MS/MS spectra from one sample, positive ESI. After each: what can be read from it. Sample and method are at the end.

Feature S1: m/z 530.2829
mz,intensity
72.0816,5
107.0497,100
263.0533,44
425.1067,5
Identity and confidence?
Not annotated. Observed at 8.8 min.

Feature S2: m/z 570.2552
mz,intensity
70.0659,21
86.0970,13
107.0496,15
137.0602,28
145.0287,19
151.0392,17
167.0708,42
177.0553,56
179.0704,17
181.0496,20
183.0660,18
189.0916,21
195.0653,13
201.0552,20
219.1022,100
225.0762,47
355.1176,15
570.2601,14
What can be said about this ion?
Composition C27H40NO12+; not identified further. Likely class: Lignan glycosides. Observed at 8.7 min.
Annotated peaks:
570.2601 C27H40NO12+ precursor
225.0762 C11H13O5+
219.1022 C13H15O3+
201.0552 C12H9O3+
195.0653 C10H11O4+
189.0916 C12H13O2+
183.0660 C9H11O4+
181.0496 C9H9O4+
179.0704 C10H11O3+
177.0553 C10H9O3+
167.0708 C9H11O3+
151.0392 C8H7O3+
145.0287 C9H5O2+
137.0602 C8H9O2+
107.0496 C7H7O+

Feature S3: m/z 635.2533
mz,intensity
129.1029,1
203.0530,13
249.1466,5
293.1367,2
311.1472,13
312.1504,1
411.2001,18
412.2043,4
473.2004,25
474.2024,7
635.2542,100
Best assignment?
Ion C26H44NaO16+, likely [M+Na]+ of C26H44O16; structure open. Observed at 8.5 min.
Annotated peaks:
635.2542 C26H44NaO16+ precursor
473.2004 C20H34NaO11+ (C6H10O5 lost)
411.2001 C19H32NaO8+
311.1472 C14H24NaO6+
293.1367 C14H22NaO5+
249.1466 C13H22NaO3+
203.0530 C6H12NaO6+
Chance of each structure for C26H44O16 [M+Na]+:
CC(CC=CCC(C)C(CC(=O)O)OC1OC(CO)C(O)C(O)C1O)C(CC(=O)O)OC1OC(CO)C(O)C(O)C1O 0.19
none of these 0.81

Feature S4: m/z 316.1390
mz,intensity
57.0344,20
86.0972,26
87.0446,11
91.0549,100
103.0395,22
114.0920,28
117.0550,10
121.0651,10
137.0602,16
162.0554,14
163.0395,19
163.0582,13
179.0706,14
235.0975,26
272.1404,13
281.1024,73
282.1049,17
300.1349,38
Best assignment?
Composition C14H22NO7+; not identified further. Observed at 8.8 min.
Annotated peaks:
235.0975 C13H15O4+ (CH7NO3 lost)
179.0706 C10H11O3+ (C4H11NO4 lost)
163.0395 C9H7O3+ (C5H15NO4 lost)
162.0554 C9H8NO2+ (C5H14O5 lost)
137.0602 C8H9O2+ (C6H13NO5 lost)
121.0651 C8H9O+ (C6H13NO6 lost)
117.0550 C5H9O3+ (C9H13NO4 lost)
103.0395 C4H7O3+
91.0549 C7H7+
87.0446 C4H7O2+
57.0344 C3H5O+

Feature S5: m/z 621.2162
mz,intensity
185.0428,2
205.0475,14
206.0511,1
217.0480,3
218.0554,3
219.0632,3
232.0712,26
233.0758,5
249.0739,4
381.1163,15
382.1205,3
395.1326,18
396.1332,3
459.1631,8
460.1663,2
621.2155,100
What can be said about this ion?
Ion C28H38NaO14+, likely [M+Na]+ of C28H38O14; structure open. Observed at 8.7 min.
Annotated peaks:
621.2155 C28H38NaO14+ precursor
395.1326 C17H24NaO9+
249.0739 C11H14NaO5+
232.0712 C11H13NaO4+•
219.0632 C10H12NaO4+
218.0554 C10H11NaO4+•
217.0480 C10H10NaO4+
205.0475 C9H10NaO4+
185.0428 C6H10NaO5+
Chance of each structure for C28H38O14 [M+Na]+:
COc1cc(C=CCO)cc(OC)c1OC(CO)C(O)c1cc(OC)c(OC2OC(CO)C(O)C(O)C2O)c(OC)c1 0.44
COc1cc(C(O)C(COC2OC(CO)C(O)C(O)C2O)Oc2c(OC)cc(CC=CO)cc2OC)cc(OC)c1O 0.04
COc1cc(OC(CO)C(O)c2cc(OC)c(OC3OC(CO)C(O)C(O)C3O)c(OC)c2)c(OC)cc1C=CCO 0.04
none of these 0.48

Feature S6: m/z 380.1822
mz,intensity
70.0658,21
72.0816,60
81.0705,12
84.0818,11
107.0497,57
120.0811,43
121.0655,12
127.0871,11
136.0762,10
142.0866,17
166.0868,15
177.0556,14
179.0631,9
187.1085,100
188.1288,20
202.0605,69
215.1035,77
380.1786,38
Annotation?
Ion C18H26N3O6+, likely [M+H]+ of C18H25N3O6; structure open. Observed at 8.4 min.
Annotated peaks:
215.1035 C9H15N2O4+ (C9H11NO2 lost)
202.0605 C7H10N2O5+•
188.1288 C9H18NO3+ (C9H8N2O3 lost)
187.1085 C8H15N2O3+ (C10H11NO3 lost)
177.0556 C10H9O3+
166.0868 C9H12NO2+
142.0866 C7H12NO2+
136.0762 C8H10NO+
127.0871 C6H11N2O+
121.0655 C8H9O+
120.0811 C8H10N+
107.0497 C7H7O+
84.0818 C5H10N+
81.0705 C6H9+
72.0816 C4H10N+
70.0658 C4H8N+
Chance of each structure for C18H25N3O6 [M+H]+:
Asp-Val-Phe, CC(C)C(NC(=O)C(N)CC(=O)O)C(=O)NC(Cc1ccccc1)C(=O)O 0.42
Val-Asp-Phe, CC(C)C(N)C(=O)NC(CC(=O)O)C(=O)NC(Cc1ccccc1)C(=O)O 0.08
none of these 0.50

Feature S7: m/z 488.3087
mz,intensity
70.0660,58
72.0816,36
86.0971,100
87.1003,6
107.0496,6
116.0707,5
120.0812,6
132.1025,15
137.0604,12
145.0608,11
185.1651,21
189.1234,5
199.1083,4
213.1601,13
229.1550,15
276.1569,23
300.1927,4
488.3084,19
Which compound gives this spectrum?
Ion C22H42N5O7+, likely [M+H]+ of C22H41N5O7; structure open. Likely class: Polypeptides. Observed at 8.4 min.
Annotated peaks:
488.3084 C22H42N5O7+ precursor
300.1927 C14H26N3O4+ (C8H16N2O3 lost)
276.1569 C11H22N3O5+
229.1550 C11H21N2O3+
213.1601 C11H21N2O2+
199.1083 C9H15N2O3+
185.1651 C10H21N2O+
145.0608 C5H9N2O3+
137.0604 C8H9O2+
132.1025 C6H14NO2+
120.0812 C8H10N+
116.0707 C5H10NO2+
107.0496 C7H7O+
86.0971 C5H12N+
72.0816 C4H10N+
70.0660 C4H8N+

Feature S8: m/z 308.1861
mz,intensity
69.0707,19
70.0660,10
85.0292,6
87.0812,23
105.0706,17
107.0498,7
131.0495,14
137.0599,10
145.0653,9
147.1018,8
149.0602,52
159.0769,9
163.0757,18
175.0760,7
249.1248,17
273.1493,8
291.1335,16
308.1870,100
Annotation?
Composition C17H26NO4+; not identified further. Observed at 8.6 min.
Annotated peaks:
308.1870 C17H26NO4+ precursor
273.1493 C17H21O3+ (H2O + NH3 lost)
175.0760 C11H11O2+ (C6H15NO2 lost)
163.0757 C10H11O2+ (C7H15NO2 lost)
149.0602 C9H9O2+ (C8H17NO2 lost)
147.1018 C7H15O3+ (C10H11NO lost)
145.0653 C10H9O+ (C7H17NO3 lost)
137.0599 C8H9O2+ (C9H17NO2 lost)
131.0495 C9H7O+ (C8H19NO3 lost)
107.0498 C7H7O+
105.0706 C8H9+
87.0812 C5H11O+
85.0292 C4H5O2+
70.0660 C4H8N+
69.0707 C5H9+
Chance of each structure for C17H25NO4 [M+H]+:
O=C(O)CCCCCCCC1NCCc2cc(O)c(O)cc21 0.29
none of these 0.71

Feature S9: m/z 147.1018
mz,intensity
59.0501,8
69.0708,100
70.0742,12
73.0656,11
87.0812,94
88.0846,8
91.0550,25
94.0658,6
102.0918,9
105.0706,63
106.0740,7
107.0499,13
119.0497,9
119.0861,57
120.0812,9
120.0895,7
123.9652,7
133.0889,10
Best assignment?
Ion C7H15O3+, likely [M+H]+ of C7H14O3; structure open. Observed at 8.6 min.
Annotated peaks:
87.0812 C5H11O+ (C2H4O2 lost)
73.0656 C4H9O+ (C3H6O2 lost)
69.0708 C5H9+ (C2H6O3 lost)
59.0501 C3H7O+ (C4H8O2 lost)

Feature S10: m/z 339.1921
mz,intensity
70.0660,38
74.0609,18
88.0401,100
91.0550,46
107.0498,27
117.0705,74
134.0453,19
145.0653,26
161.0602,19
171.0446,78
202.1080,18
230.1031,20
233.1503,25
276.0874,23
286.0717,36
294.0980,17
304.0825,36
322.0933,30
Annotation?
Ion C17H27N2O5+, likely [M+H]+ of C17H26N2O5; structure open. Observed at 8.3 min.
Annotated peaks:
233.1503 C10H21N2O4+ (C7H6O lost)
230.1031 C10H16NO5+ (C7H11N lost)
202.1080 C9H16NO4+ (C8H11NO lost)
171.0446 C11H7O2+ (C6H20N2O3 lost)
161.0602 C10H9O2+ (C7H18N2O3 lost)
145.0653 C10H9O+ (C7H18N2O4 lost)
134.0453 C4H8NO4+
117.0705 C9H9+
107.0498 C7H7O+
91.0550 C7H7+
88.0401 C3H6NO2+
74.0609 C3H8NO+
70.0660 C4H8N+

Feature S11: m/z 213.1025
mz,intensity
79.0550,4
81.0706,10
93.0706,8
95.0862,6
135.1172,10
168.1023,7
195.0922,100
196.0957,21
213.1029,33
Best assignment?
Ion C13H13N2O+, likely [M+H]+ of C13H12N2O; structure open. Observed at 8.7 min.
Annotated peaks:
213.1029 C13H13N2O+ precursor
195.0922 C13H11N2+ (H2O lost)
93.0706 C7H9+ (C6H4N2O lost)
81.0706 C6H9+ (C7H4N2O lost)
79.0550 C6H7+ (C7H6N2O lost)
Chance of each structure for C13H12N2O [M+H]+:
Cordysinin C, CC(O)c1nccc2c1[nH]c1ccccc12 0.28
1-(9H-pyrido[3,4-b]indol-3-yl)ethanol, CC(O)c1cc2c(cn1)[nH]c1ccccc12 0.06
2-(9H-beta-Carbolin-1-yl)ethanol, OCCc1nccc2c1[nH]c1ccccc12 0.05
none of these 0.61

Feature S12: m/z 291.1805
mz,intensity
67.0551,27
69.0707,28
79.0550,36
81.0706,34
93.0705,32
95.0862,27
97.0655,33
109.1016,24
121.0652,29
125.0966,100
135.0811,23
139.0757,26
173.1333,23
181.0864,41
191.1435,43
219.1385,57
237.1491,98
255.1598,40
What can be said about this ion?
Ion C14H27O6+, likely [M+H]+ of C14H26O6; structure open. Observed at 8.8 min.
Annotated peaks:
255.1598 C14H23O4+ (2 H2O lost)
237.1491 C14H21O3+ (3 H2O lost)
219.1385 C14H19O2+ (H8O4 lost)
191.1435 C13H19O+ (CH8O5 lost)
173.1333 C13H17+ (CH10O6 lost)
139.0757 C8H11O2+ (C6H16O4 lost)
135.0811 C9H11O+ (C5H16O5 lost)
125.0966 C8H13O+ (C6H14O5 lost)
121.0652 C8H9O+ (C6H18O5 lost)
109.1016 C8H13+ (C6H14O6 lost)
97.0655 C6H9O+ (C8H18O5 lost)
95.0862 C7H11+ (C7H16O6 lost)
93.0705 C7H9+ (C7H18O6 lost)
81.0706 C6H9+
79.0550 C6H7+
69.0707 C5H9+
67.0551 C5H7+

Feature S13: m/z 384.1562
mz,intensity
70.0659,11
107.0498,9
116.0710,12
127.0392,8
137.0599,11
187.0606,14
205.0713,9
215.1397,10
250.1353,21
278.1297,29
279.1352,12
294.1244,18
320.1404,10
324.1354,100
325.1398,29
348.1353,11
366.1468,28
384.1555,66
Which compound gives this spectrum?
Ion formula probably C20H22N3O5+. Observed at 8.6 min.
Annotated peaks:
384.1555 C20H22N3O5+ precursor
366.1468 C20H20N3O4+ (H2O lost)
348.1353 C20H18N3O3+ (2 H2O lost)
324.1354 C18H18N3O3+ (C2H4O2 lost)
320.1404 C19H18N3O2+ (CH2O2 + H2O lost)
294.1244 C17H16N3O2+ (C3H6O3 lost)
278.1297 C17H16N3O+ (C3H6O4 lost)
250.1353 C16H16N3+ (C4H6O5 lost)
187.0606 C8H11O5+ (C12H11N3 lost)
137.0599 C8H9O2+
127.0392 C6H7O3+
116.0710 C5H10NO2+
107.0498 C7H7O+
70.0659 C4H8N+

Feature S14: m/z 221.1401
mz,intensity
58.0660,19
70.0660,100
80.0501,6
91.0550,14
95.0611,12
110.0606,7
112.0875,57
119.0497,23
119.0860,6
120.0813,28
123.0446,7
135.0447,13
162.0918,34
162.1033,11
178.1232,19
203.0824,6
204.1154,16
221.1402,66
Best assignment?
Ion formula probably C11H17N4O+. Observed at 8.5 min.
Annotated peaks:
221.1402 C11H17N4O+ precursor
162.1033 C9H12N3+ (C2H5NO lost)
162.0918 C10H12NO+ (CH5N3 lost)
120.0813 C8H10N+ (C3H7N3O lost)
119.0860 C9H11+ (C2H6N4O lost)
119.0497 C8H7O+ (C3H10N4 lost)
112.0875 C5H10N3+ (C6H7NO lost)
110.0606 C6H8NO+ (C5H9N3 lost)
95.0611 C5H7N2+ (C6H10N2O lost)
91.0550 C7H7+ (C4H10N4O lost)
80.0501 C5H6N+ (C6H11N3O lost)
70.0660 C4H8N+ (C7H9N3O lost)
58.0660 C3H8N+ (C8H9N3O lost)

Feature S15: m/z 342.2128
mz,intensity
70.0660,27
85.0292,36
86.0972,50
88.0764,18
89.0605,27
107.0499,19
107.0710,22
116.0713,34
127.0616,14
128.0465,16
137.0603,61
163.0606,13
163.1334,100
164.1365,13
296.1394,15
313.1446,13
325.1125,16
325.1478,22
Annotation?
Composition C14H32NO8+; not identified further. Likely class: Organooxygen compounds. Observed at 8.6 min.
Annotated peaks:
163.1334 C8H19O3+ (C6H13NO5 lost)
163.0606 C6H11O5+ (C8H21NO3 lost)
137.0603 C8H9O2+
107.0710 C4H11O3+
107.0499 C7H7O+
89.0605 C4H9O2+
85.0292 C4H5O2+

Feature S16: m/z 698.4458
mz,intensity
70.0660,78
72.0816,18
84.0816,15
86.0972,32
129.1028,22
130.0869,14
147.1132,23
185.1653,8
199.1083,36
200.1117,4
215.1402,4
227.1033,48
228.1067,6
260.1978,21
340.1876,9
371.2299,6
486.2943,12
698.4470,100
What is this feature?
Ion C33H60N7O9+, likely [M+H]+ of C33H59N7O9; structure open. Observed at 8.3 min.
Annotated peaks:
698.4470 C33H60N7O9+ precursor
486.2943 C22H40N5O7+
340.1876 C16H26N3O5+
260.1978 C12H26N3O3+
227.1033 C10H15N2O4+
215.1402 C10H19N2O3+
199.1083 C9H15N2O3+
185.1653 C10H21N2O+
147.1132 C6H15N2O2+
130.0869 C6H12NO2+
129.1028 C6H13N2O+
86.0972 C5H12N+
84.0816 C5H10N+
72.0816 C4H10N+
70.0660 C4H8N+

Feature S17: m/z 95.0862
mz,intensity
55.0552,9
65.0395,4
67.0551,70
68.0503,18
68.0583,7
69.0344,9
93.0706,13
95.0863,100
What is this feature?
Composition C7H11+; not identified further. Observed at 8.5 min.
Annotated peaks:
95.0863 C7H11+ precursor
67.0551 C5H7+ (C2H4 lost)
65.0395 C5H5+ (C2H6 lost)
55.0552 C4H7+ (C3H4 lost)

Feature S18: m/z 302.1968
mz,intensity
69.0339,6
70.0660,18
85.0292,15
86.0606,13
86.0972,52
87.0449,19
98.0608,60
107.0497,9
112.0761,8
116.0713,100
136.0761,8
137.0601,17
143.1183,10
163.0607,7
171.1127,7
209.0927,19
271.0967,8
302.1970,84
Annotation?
Ion C15H28NO5+, likely [M+H]+ of C15H27NO5; structure open. Observed at 8.6 min.
Annotated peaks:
302.1970 C15H28NO5+ precursor
163.0607 C6H11O5+ (C9H17N lost)
137.0601 C8H9O2+ (C7H19NO3 lost)
136.0761 C8H10NO+ (C7H18O4 lost)
116.0713 C5H10NO2+ (C10H18O3 lost)
112.0761 C6H10NO+ (C9H18O4 lost)
107.0497 C7H7O+ (C8H21NO4 lost)
98.0608 C5H8NO+
87.0449 C4H7O2+
86.0972 C5H12N+
86.0606 C4H8NO+
85.0292 C4H5O2+
70.0660 C4H8N+
69.0339 C4H5O+

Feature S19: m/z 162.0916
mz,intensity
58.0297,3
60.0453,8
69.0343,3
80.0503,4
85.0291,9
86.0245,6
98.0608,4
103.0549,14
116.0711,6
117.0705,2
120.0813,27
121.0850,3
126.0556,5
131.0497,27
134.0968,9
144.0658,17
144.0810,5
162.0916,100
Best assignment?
Composition C10H12NO+; not identified further. Observed at 8.4 min.
Annotated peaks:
162.0916 C10H12NO+ precursor
144.0810 C10H10N+ (H2O lost)
134.0968 C9H12N+ (CO lost)
131.0497 C9H7O+ (CH5N lost)
120.0813 C8H10N+ (C2H2O lost)
117.0705 C9H9+ (CH3NO lost)
103.0549 C8H7+ (C2H5NO lost)
98.0608 C5H8NO+ (C5H4 lost)
80.0503 C5H6N+ (C5H6O lost)
69.0343 C4H5O+ (C6H7N lost)
60.0453 C2H6NO+ (C8H6 lost)
58.0297 C2H4NO+ (C8H8 lost)

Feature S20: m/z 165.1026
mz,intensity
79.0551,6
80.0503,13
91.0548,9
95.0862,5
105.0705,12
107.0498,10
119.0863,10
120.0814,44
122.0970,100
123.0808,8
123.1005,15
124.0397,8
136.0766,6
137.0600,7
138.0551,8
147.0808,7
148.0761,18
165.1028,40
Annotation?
Ion C9H13N2O+, likely [M+H]+ of C9H12N2O; structure open. Observed at 8.4 min.
Annotated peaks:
165.1028 C9H13N2O+ precursor
148.0761 C9H10NO+ (NH3 lost)
136.0766 C8H10NO+ (CH3N lost)
123.0808 C8H11O+ (CH2N2 lost)
122.0970 C8H12N+ (HNCO lost)
120.0814 C8H10N+ (CH3NO lost)
107.0498 C7H7O+ (C2H6N2 lost)
105.0705 C8H9+ (CH4N2O lost)
95.0862 C7H11+ (C2H2N2O lost)
91.0548 C7H7+ (C2H6N2O lost)
80.0503 C5H6N+ (C4H7NO lost)
79.0551 C6H7+ (C3H6N2O lost)

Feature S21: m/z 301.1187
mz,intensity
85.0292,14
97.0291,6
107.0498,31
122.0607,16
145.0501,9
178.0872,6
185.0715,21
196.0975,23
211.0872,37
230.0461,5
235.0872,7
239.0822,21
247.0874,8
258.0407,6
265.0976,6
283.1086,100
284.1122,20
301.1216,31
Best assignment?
Ion C16H17N2O4+, likely [M+H]+ of C16H16N2O4; structure open. Likely class: Harmala alkaloids. Observed at 8.4 min.
Annotated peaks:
301.1216 C16H17N2O4+ precursor
283.1086 C16H15N2O3+ (H2O lost)
265.0976 C16H13N2O2+ (2 H2O lost)
247.0874 C16H11N2O+ (3 H2O lost)
239.0822 C14H11N2O2+ (C2H6O2 lost)
235.0872 C15H11N2O+ (CH6O3 lost)
230.0461 C12H8NO4+ (C4H9N lost)
211.0872 C13H11N2O+ (C3H6O3 lost)
196.0975 C10H14NO3+ (C6H3NO lost)
185.0715 C11H9N2O+ (C5H8O3 lost)
178.0872 C10H12NO2+ (C6H5NO2 lost)
145.0501 C6H9O4+ (C10H8N2 lost)
122.0607 C7H8NO+ (C9H9NO3 lost)
107.0498 C7H7O+ (C9H10N2O3 lost)
97.0291 C5H5O2+
85.0292 C4H5O2+
Chance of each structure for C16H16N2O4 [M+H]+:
3,4,5-trihydroxy-1-(9H-pyrido[3,4-b]indol-1-yl)pentan-1-one, O=C(CC(O)C(O)CO)c1nccc2c1[nH]c1ccccc12 0.56
3,4,5-trihydroxy-2-(9H-pyrido[3,4-b]indol-1-yl)pentanal, O=CC(c1nccc2c1[nH]c1ccccc12)C(O)C(O)CO 0.03
none of these 0.41

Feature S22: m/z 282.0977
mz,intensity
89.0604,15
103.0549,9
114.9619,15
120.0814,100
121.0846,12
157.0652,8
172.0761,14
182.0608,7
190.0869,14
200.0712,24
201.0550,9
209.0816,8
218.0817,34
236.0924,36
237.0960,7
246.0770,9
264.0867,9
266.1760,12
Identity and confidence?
Ion C13H16NO6+, likely [M+H]+ of C13H15NO6; structure open. Likely class: Carboxylic acids and derivatives. Observed at 8.5 min.
Annotated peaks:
246.0770 C13H12NO4+ (2 H2O lost)
236.0924 C12H14NO4+ (CH2O2 lost)
218.0817 C12H12NO3+ (CH2O2 + H2O lost)
209.0816 C11H13O4+ (C2H3NO2 lost)
201.0550 C12H9O3+ (CH7NO3 lost)
200.0712 C12H10NO2+ (CH6O4 lost)
190.0869 C11H12NO2+ (C2H4O4 lost)
182.0608 C12H8NO+ (CH8O5 lost)
172.0761 C11H10NO+ (C2H6O5 lost)
157.0652 C11H9O+ (C2H7NO5 lost)
120.0814 C8H10N+ (C5H6O6 lost)
103.0549 C8H7+ (C5H9NO6 lost)
89.0604 C4H9O2+ (C9H7NO4 lost)
Chance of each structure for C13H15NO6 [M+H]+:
O=C(O)CC(O)C(=O)NC(Cc1ccccc1)C(=O)O (in silico) 0.15
O=C(CC(O)C(=O)O)NC(Cc1ccccc1)C(=O)O (in silico) 0.07
none of these 0.78

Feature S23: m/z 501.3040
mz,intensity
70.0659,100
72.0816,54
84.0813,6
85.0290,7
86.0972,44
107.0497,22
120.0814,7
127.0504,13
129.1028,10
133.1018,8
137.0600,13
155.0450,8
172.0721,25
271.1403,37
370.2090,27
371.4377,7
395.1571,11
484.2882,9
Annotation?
Ion C22H41N6O7+, likely [M+H]+ of C22H40N6O7; structure open. Observed at 8.5 min.
Annotated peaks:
172.0721 C6H10N3O3+
155.0450 C6H7N2O3+
137.0600 C8H9O2+
133.1018 C10H13+
129.1028 C6H13N2O+
127.0504 C5H7N2O2+
120.0814 C8H10N+
107.0497 C7H7O+
86.0972 C5H12N+
85.0290 C4H5O2+
84.0813 C5H10N+
72.0816 C4H10N+
70.0659 C4H8N+
Chance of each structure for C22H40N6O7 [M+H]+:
CC(C)CC(NC(=O)C(NC(=O)C(NC(=O)C(CC(N)=O)NC(=O)CN)C(C)C)C(C)C)C(=O)O (in silico) 0.08
CCC(C)C(NC(=O)C(NC(=O)C(NC(=O)C(CC(N)=O)NC(=O)CN)C(C)C)C(C)C)C(=O)O (in silico) 0.04
none of these 0.88

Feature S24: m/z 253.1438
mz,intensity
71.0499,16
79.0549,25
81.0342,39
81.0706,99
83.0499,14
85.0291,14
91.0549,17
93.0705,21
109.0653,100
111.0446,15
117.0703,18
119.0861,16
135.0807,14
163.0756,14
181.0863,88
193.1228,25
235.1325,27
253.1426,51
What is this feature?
Unknown. Observed at 8.7 min.

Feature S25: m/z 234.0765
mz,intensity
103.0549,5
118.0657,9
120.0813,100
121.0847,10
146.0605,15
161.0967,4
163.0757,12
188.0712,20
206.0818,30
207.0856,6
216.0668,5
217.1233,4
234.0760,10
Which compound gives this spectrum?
Composition C12H12NO4+; not identified further. Observed at 8.4 min.
Annotated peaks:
234.0760 C12H12NO4+ precursor
216.0668 C12H10NO3+ (H2O lost)
206.0818 C11H12NO3+ (CO lost)
188.0712 C11H10NO2+ (CH2O2 lost)
163.0757 C10H11O2+ (C2HNO2 lost)
146.0605 C9H8NO+ (C3H4O3 lost)
120.0813 C8H10N+ (C4H2O4 lost)
118.0657 C8H8N+ (C4H4O4 lost)
103.0549 C8H7+ (C4H5NO4 lost)

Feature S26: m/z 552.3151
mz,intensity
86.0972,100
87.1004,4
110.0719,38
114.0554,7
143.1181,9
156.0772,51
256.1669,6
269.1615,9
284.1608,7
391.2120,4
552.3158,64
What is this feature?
Ion C25H42N7O7+, likely [M+H]+ of C25H41N7O7; structure open. Likely class: Polypeptides. Observed at 8.6 min.
Annotated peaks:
552.3158 C25H42N7O7+ precursor
256.1669 C12H22N3O3+
156.0772 C6H10N3O2+
143.1181 C7H15N2O+
114.0554 C5H8NO2+
110.0719 C5H8N3+
86.0972 C5H12N+

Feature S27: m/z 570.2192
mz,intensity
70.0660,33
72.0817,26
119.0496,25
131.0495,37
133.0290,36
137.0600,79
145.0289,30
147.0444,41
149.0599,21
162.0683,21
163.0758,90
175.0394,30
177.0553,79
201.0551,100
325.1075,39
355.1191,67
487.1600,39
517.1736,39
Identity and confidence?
Composition C26H36NO13+; not identified further. Observed at 8.3 min.
Annotated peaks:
517.1736 C26H29O11+ (2 H2O + NH3 lost)
201.0551 C12H9O3+
177.0553 C10H9O3+
175.0394 C10H7O3+
163.0758 C10H11O2+
162.0683 C10H10O2+•
149.0599 C9H9O2+
147.0444 C9H7O2+
145.0289 C9H5O2+
137.0600 C8H9O2+
133.0290 C8H5O2+
131.0495 C9H7O+
119.0496 C8H7O+

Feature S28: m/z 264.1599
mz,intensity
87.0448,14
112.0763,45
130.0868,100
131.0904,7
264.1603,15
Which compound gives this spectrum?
Composition C15H22NO3+; not identified further. Observed at 8.3 min.
Annotated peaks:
264.1603 C15H22NO3+ precursor
130.0868 C6H12NO2+ (C9H10O lost)
112.0763 C6H10NO+ (C9H12O2 lost)
87.0448 C4H7O2+ (C11H15NO lost)

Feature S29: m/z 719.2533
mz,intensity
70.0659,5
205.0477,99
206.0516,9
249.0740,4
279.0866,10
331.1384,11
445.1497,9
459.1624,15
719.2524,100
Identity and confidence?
Ion C33H44NaO16+, likely [M+Na]+ of C33H44O16; structure open. Observed at 8.6 min.
Annotated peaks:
719.2524 C33H44NaO16+ precursor
445.1497 C21H26NaO9+
331.1384 C13H24NaO8+
249.0740 C11H14NaO5+
205.0477 C9H10NaO4+
Chance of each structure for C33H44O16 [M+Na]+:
COc1cc(C(O)C(CO)Oc2c(OC)cc(C(O)C(CO)Oc3c(OC)cc(C(O)C(O)CO)cc3OC)cc2OC)cc(OC)c1O (in silico) 0.21
none of these 0.79

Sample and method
Species: Cyrtopodium glutiniferum
Acquired on: Q Exactive Plus
Study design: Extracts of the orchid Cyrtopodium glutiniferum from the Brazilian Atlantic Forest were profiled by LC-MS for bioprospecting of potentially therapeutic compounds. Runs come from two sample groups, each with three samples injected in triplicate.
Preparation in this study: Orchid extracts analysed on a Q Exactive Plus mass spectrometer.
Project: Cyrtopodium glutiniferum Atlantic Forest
